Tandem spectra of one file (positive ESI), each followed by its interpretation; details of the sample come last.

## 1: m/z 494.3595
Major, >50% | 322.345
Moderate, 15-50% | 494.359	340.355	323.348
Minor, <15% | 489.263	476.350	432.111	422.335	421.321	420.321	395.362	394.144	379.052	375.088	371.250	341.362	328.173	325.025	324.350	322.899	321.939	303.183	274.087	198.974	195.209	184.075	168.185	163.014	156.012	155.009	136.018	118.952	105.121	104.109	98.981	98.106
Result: Lipid LPE O-20:1 (C25H52NO6P, [M+H]+); chains and positions are not fixed. Observed at 520 s.
Peak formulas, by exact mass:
  155.009: C3H8O5P+
  322.345: C22H44N+
  340.355: C22H46NO+
  420.321: C22H47NO4P+ loss of C3H6O2
  476.350: C25H51NO5P+ loss of H2O
  494.359: C25H53NO6P+ precursor

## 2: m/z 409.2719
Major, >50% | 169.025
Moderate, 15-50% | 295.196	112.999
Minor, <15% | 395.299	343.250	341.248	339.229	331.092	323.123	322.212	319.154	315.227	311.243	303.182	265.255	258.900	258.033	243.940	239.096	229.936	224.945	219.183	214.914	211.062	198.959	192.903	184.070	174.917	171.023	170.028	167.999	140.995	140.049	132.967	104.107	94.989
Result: Unknown. Observed at 503 s.

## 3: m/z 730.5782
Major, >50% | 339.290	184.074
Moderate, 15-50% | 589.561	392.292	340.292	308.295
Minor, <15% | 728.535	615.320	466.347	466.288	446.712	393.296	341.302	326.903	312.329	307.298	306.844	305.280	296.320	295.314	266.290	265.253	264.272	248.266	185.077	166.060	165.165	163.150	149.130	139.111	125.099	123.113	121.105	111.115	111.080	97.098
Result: The ion is C41H81NO7P+. Class: Glycerophospholipids. Observed at 738 s.
Peak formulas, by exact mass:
  111.080: C7H11O+
  139.111: C9H15O+
  265.253: C18H33O+
  305.280: C21H37O+
  307.298: C21H39O+
  308.295: C20H38NO+
  339.290: C21H39O3+
  341.302: C21H41O3+
  466.288: C22H45NO7P+

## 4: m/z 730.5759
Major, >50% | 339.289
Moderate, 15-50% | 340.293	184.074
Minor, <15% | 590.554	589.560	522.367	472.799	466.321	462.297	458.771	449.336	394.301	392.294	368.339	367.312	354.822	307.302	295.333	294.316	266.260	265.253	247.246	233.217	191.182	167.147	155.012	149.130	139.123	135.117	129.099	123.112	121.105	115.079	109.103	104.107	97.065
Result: The ion is C41H81NO7P+. Class: Glycerophospholipids. Observed at 728 s.
Peak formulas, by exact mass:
  97.065: C6H9O+
  135.117: C10H15+
  265.253: C18H33O+
  294.316: C20H40N+
  295.333: C21H43+
  339.289: C21H39O3+

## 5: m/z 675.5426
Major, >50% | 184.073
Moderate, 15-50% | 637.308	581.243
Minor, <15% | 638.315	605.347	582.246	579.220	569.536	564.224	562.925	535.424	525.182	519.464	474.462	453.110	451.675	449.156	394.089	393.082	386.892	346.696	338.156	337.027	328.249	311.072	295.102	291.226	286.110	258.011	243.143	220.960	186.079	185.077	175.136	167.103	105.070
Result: Lipid: SM 32:1;O2 (C37H75N2O6P, [M+H]+). Observed at 624 s.

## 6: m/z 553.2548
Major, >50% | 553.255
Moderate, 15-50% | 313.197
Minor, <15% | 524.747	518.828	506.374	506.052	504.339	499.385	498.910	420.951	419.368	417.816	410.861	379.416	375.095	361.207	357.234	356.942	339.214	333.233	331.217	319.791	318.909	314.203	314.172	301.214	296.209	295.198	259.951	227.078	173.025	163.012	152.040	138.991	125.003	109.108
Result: No annotation. Observed at 587 s.

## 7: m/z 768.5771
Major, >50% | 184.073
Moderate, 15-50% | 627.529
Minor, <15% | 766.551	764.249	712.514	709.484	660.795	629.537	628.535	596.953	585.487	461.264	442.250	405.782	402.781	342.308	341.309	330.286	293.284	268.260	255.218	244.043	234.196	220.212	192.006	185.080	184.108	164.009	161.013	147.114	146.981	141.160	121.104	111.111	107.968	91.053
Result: Unassigned. Observed at 777 s.

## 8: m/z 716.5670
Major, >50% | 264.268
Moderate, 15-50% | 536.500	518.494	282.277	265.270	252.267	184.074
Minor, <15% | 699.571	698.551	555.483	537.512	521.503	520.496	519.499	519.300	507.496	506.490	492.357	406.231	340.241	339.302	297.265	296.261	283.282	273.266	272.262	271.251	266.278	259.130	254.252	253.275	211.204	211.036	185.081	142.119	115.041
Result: C40H78NO9+; most likely C40H77NO9 as [M+H]+. No structure assigned. Class: Sphingolipids. Observed at 693 s.
Peak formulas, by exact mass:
  185.081: C9H13O4+
  211.204: C14H27O+
  252.267: C17H34N+
  259.130: C16H19O3+
  264.268: C18H34N+
  282.277: C18H36NO+
  506.490: C33H64NO2+
  518.494: C34H64NO2+
  521.503: C38H65+
  536.500: C34H66NO3+
  698.551: C40H76NO8+ loss of H2O

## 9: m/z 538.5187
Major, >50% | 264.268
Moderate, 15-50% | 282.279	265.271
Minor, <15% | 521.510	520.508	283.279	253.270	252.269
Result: Lipid: Cer 18:1;O2/16:0 (C34H67NO3, [M+H]+). Observed at 781 s.
Peak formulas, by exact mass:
  252.269: C17H34N+
  264.268: C18H34N+
  282.279: C18H36NO+

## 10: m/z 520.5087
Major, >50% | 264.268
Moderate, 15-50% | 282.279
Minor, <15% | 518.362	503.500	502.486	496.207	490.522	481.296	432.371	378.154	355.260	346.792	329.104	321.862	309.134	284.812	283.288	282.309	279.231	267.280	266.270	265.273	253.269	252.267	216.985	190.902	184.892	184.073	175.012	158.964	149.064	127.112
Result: Fragments are those of a ceramide. Mass fits Cer 18:1;O2/16:0, C34H67NO3, as [M+H-H2O]+. Observed at 781 s.
Peak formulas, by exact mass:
  127.112: C8H15O+
  252.267: C17H34N+
  264.268: C18H34N+
  279.231: C18H31O2+
  282.279: C18H36NO+

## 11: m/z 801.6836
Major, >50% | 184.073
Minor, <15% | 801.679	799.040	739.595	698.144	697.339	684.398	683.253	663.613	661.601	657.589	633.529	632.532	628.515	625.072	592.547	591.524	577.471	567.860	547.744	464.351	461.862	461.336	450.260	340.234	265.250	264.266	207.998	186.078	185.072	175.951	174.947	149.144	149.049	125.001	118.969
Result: sphingomyelin; SM 41:1;O2; C46H93N2O6P; [M+H]+. Observed at 671 s.
Peak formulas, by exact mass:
  207.998: C5H7NO6P+
  264.266: C18H34N+
  265.250: C18H33O+
  461.336: C25H50O5P+
  464.351: C24H51NO5P+
  577.471: C31H66N2O5P+
  591.524: C33H72N2O4P+
  632.532: C36H75NO5P+
  633.529: C35H74N2O5P+
  657.589: C40H82O4P+
  801.679: C46H94N2O6P+ precursor

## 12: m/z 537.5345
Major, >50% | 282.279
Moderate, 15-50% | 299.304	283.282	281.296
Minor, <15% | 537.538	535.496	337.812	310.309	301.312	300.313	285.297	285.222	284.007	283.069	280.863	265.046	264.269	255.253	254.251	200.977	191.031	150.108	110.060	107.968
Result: C34H69N2O2+; most likely C34H68N2O2 as [M+H]+. No structure assigned. Class: Fatty Acyls. Observed at 802 s.
Peak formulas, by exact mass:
  281.296: C18H37N2+
  282.279: C18H36NO+
  299.304: C18H39N2O+
  537.538: C34H69N2O2+ precursor
Possible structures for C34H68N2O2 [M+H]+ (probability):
  N-[2-(hexadecanoylamino)ethyl]hexadecanamide, CCCCCCCCCCCCCCCC(=O)NCCNC(=O)CCCCCCCCCCCCCCC (0.50)
  other (0.50)

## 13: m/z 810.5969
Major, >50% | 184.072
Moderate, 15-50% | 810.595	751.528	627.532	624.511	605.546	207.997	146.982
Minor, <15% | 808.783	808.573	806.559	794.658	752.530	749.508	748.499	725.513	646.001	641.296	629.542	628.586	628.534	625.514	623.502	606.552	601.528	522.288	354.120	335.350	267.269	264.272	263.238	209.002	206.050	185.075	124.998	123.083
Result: The ion is C44H86NNaO8P+. Class: Glycerophospholipids. Observed at 770 s.
Peak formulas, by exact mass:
  146.982: C2H5NaO4P+
  207.997: C3H8NNaO6P+
  263.238: C18H31O+
  267.269: C18H35O+
  725.513: C39H75NaO8P+ loss of C5H11N
  751.528: C41H77NaO8P+ loss of C3H9N
  810.595: C44H86NNaO8P+ precursor

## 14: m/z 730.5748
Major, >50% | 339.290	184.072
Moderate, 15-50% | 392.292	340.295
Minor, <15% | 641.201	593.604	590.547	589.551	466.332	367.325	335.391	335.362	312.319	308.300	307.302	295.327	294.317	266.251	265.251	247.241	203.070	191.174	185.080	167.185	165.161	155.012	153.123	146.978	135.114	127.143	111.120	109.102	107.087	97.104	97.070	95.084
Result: The ion is C41H81NO7P+. Class: Glycerophospholipids. Observed at 735 s.
Peak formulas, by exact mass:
  185.080: C9H13O4+
  203.070: C12H11O3+
  247.241: C18H31+
  265.251: C18H33O+
  339.290: C21H39O3+
  589.551: C39H73O3+
  590.547: C38H72NO3+

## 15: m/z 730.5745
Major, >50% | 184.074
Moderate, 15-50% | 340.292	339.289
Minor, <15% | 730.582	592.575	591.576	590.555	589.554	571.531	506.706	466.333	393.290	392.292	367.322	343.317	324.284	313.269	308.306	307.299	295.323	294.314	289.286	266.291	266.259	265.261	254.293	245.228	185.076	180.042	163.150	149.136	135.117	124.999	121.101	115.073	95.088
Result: The ion is C41H81NO7P+. Class: Glycerophospholipids. Observed at 743 s.
Peak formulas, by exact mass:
  121.101: C9H13+
  135.117: C10H15+
  289.286: C21H37+
  294.314: C20H40N+
  307.299: C21H39O+
  339.289: C21H39O3+
  589.554: C39H73O3+

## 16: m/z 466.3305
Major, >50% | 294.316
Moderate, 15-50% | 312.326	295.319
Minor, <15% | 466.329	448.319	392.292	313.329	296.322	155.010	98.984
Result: C23H49NO6P+; most likely C23H48NO6P as [M+H]+. No structure assigned. Class: Glycerophospholipids. Observed at 468 s.
Peak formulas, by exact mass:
  155.010: C3H8O5P+
  294.316: C20H40N+
  312.326: C20H42NO+
  392.292: C20H43NO4P+ loss of C3H6O2
  448.319: C23H47NO5P+ loss of H2O
  466.329: C23H49NO6P+ precursor
Possible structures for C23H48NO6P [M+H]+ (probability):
  CCCCCCCCC=CCCCCCCCCNCCOP(=O)(O)OCC(O)CO (in silico) (0.09)
  other (0.91)

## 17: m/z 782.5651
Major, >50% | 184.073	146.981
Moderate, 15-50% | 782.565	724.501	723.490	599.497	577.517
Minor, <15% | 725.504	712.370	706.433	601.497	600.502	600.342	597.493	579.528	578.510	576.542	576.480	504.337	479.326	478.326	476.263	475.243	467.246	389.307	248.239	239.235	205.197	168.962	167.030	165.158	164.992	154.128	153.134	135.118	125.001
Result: The ion is C42H82NNaO8P+. Class: Glycerophospholipids. Observed at 584 s.
Peak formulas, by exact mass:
  146.981: C2H5NaO4P+
  164.992: C2H7NaO5P+
  239.235: C16H31O+
  504.337: C24H52NNaO6P+
  723.490: C39H73NaO8P+ loss of C3H9N
  782.565: C42H82NNaO8P+ precursor

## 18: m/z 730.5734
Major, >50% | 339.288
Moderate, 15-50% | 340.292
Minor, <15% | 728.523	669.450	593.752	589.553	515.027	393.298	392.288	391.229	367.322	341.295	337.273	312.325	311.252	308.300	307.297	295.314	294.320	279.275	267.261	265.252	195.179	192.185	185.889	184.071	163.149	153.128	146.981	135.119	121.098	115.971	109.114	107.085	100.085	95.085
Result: The ion is C41H81NO7P+. Class: Glycerophospholipids. Observed at 731 s.
Peak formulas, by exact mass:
  163.149: C12H19+
  265.252: C18H33O+
  307.297: C21H39O+
  337.273: C21H37O3+
  339.288: C21H39O3+
  392.288: C20H43NO4P+
  393.298: C24H41O4+
  589.553: C39H73O3+

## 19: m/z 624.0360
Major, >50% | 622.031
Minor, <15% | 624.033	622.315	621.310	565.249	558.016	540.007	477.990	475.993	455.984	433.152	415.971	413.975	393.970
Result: Unassigned. Observed at 608 s.

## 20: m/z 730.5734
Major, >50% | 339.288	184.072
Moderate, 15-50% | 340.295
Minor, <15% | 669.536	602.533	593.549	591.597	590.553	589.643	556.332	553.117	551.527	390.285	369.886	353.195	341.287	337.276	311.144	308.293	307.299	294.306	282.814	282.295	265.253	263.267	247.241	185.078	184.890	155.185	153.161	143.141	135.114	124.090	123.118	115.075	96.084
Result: The ion is C41H81NO7P+. Class: Glycerophospholipids. Observed at 711 s.
Peak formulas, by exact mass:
  115.075: C6H11O2+
  143.141: C9H19O+
  247.241: C18H31+
  265.253: C18H33O+
  307.299: C21H39O+
  308.293: C20H38NO+
  339.288: C21H39O3+
  593.549: C38H73O4+

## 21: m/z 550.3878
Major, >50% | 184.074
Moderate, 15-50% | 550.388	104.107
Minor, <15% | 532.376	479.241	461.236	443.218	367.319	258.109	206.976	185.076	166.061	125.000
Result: Level 3: LPC 20:1 | C28H56NO7P | [M+H]+. Observed at 470 s.
Peak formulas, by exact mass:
  104.107: C5H14NO+
  125.000: C2H6O4P+
  367.319: C23H43O3+
  532.376: C28H55NO6P+ loss of H2O
  550.388: C28H57NO7P+ precursor

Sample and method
Organism: Homo sapiens
MS platform: maXis
Method: organic extract, maXis
Material: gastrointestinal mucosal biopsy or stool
Title: Human dataset
Tags: Human, Gastrointestinal tract
